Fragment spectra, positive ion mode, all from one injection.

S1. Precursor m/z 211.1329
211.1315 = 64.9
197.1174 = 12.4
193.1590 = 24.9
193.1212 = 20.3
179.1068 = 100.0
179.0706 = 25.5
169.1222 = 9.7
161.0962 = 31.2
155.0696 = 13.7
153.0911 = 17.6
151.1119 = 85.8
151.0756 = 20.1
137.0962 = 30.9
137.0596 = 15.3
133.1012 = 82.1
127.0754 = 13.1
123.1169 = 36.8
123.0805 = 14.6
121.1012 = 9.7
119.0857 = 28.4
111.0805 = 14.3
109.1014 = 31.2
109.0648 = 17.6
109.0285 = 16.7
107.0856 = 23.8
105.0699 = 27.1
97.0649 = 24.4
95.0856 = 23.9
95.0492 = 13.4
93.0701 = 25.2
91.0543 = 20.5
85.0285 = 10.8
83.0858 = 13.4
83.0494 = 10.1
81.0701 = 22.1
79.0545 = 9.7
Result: Ion C12H19O3+; neutral C12H18O3, RDBE 4; structure open. tR 475 s.

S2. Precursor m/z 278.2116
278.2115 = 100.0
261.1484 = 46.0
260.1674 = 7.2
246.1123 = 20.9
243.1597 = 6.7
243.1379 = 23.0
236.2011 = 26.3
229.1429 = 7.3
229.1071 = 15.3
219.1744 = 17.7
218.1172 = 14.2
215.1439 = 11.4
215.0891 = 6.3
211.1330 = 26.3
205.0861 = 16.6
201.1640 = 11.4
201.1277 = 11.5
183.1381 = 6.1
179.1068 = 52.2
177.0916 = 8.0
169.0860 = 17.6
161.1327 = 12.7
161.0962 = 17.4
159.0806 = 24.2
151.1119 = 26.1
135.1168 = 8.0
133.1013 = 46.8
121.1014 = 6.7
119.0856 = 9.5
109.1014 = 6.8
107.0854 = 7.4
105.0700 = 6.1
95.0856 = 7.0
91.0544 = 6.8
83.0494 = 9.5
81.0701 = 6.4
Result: Ion formula C17H28NO2+; adduct and structure open. tR 475 s.

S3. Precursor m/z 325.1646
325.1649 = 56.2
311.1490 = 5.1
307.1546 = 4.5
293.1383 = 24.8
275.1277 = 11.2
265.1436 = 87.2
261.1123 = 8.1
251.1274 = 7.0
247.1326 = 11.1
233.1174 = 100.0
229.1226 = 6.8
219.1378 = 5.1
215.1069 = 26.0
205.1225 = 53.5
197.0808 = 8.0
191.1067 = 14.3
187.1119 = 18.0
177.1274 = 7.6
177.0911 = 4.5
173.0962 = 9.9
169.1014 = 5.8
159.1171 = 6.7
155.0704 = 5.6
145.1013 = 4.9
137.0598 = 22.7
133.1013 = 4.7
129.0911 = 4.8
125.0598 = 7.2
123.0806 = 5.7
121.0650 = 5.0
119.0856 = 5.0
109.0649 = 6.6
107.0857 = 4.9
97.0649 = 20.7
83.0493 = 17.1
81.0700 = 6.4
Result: Likely formula C17H24O6 ([M+H]+, ion C17H25O6+). tR 475 s.

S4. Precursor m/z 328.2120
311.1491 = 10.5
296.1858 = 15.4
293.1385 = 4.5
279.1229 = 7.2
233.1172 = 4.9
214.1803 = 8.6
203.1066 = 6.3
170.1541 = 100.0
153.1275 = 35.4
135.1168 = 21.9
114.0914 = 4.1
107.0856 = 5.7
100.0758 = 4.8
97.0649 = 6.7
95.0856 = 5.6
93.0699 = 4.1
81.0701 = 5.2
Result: Ion formula C17H30NO5+; adduct and structure open. tR 476 s.

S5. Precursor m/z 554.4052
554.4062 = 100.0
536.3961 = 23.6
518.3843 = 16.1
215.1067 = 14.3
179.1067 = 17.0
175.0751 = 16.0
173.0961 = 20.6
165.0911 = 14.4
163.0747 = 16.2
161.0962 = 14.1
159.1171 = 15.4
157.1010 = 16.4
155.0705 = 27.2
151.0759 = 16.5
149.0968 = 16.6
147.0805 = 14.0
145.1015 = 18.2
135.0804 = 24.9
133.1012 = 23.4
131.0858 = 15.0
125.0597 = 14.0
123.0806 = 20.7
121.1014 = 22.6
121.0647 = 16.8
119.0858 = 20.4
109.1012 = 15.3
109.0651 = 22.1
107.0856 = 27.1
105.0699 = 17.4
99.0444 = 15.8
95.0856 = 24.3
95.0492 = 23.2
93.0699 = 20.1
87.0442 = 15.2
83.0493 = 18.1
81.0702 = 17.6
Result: Tentative composition C31H56NO7+. tR 476 s.

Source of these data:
Source given for the study: Ocean Environmental Samples
Mass spectrometer: Q Exactive
Method: Q Exactive LC-MS
Study: 220420 PlumesBlooms EnvMetabOrbi
Keywords: Ocean
